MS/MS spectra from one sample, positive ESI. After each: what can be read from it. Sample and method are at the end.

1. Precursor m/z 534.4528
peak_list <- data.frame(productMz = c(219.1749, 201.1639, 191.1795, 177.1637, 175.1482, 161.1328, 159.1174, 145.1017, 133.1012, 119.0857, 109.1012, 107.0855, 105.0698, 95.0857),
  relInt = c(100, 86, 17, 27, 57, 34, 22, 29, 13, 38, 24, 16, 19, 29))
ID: Ion formula C33H60NO4+; adduct and structure open. Elutes at 1217 s.
Assigned peaks: 219.1749 C15H23O+; 201.1639 C15H21+; 191.1795 C14H23+; 177.1637 C13H21+; 175.1482 C13H19+; 161.1328 C12H17+; 159.1174 C12H15+; 145.1017 C11H13+; 133.1012 C10H13+; 119.0857 C9H11+; 109.1012 C8H13+; 107.0855 C8H11+; 105.0698 C8H9+; 95.0857 C7H11+

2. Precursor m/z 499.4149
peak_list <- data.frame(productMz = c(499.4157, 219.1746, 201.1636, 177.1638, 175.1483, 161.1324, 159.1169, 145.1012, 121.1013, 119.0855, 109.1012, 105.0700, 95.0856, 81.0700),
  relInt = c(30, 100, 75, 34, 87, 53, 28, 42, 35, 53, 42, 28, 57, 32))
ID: Ion formula C33H55O3+; adduct and structure open. Elutes at 1218 s.
Assigned peaks: 499.4157 precursor; 219.1746 C15H23O+; 201.1636 C15H21+; 177.1638 C13H21+; 175.1483 C13H19+; 161.1324 C12H17+; 159.1169 C12H15+; 145.1012 C11H13+; 121.1013 C9H13+; 119.0855 C9H11+; 109.1012 C8H13+; 105.0700 C8H9+; 95.0856 C7H11+; 81.0700 C6H9+
Ranked candidates for C33H54O3 [M+H]+: CCCCCC=CCC=CCCCCCCCC(=O)OCC1C(C)=CC(=O)C2C(C)(C)CCCC12C, p=11%; none of these, p=89%

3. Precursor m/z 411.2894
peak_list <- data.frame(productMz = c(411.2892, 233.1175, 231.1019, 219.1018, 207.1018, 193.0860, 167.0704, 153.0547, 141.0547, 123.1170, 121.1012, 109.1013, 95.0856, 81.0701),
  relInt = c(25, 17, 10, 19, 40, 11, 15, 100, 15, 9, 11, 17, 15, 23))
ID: Ion formula C27H39O3+; adduct and structure open. Elutes at 1205 s.
Assigned peaks: 411.2892 precursor; 233.1175 C14H17O3+; 231.1019 C14H15O3+; 219.1018 C13H15O3+; 207.1018 C12H15O3+; 193.0860 C11H13O3+; 167.0704 C9H11O3+; 153.0547 C8H9O3+; 141.0547 C7H9O3+; 123.1170 C9H15+; 121.1012 C9H13+; 109.1013 C8H13+; 95.0856 C7H11+; 81.0701 C6H9+

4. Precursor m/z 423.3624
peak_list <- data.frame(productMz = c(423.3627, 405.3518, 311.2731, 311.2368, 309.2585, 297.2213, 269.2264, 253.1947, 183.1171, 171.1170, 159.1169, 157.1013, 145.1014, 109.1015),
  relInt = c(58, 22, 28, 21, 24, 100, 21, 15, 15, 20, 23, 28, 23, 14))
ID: Ion formula C30H47O+; adduct and structure open. Elutes at 1202 s.
Assigned peaks: 423.3627 precursor; 405.3518 C30H45+ (H2O lost); 311.2731 C23H35+; 311.2368 C22H31O+; 309.2585 C23H33+; 297.2213 C21H29O+; 269.2264 C20H29+; 253.1947 C19H25+; 183.1171 C14H15+; 171.1170 C13H15+; 159.1169 C12H15+; 157.1013 C12H13+; 145.1014 C11H13+; 109.1015 C8H13+

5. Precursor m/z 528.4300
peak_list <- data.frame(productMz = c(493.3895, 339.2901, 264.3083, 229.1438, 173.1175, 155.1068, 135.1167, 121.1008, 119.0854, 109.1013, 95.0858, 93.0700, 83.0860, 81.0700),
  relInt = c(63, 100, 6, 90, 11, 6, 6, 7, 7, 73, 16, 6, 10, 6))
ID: C30H58NO6+; most likely C30H54O6 as [M+NH4]+. No structure assigned. Likely class: Glycerolipids. Elutes at 1203 s.
Assigned peaks: 493.3895 C30H53O5+ (H2O + NH3 lost); 339.2901 C21H39O3+; 229.1438 C12H21O4+; 173.1175 C9H17O3+; 155.1068 C9H15O2+; 135.1167 C10H15+; 121.1008 C9H13+; 119.0854 C9H11+; 109.1013 C8H13+; 95.0858 C7H11+; 93.0700 C7H9+; 83.0860 C6H11+; 81.0700 C6H9+

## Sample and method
Sample origin: Fusarium culmorum
Instrument: Q-Exactive
Preparation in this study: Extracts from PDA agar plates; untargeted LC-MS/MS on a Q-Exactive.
Treatment: monoculture
Medium: PDA agar
Project: Fusarium - Serratia Interaction
Tags: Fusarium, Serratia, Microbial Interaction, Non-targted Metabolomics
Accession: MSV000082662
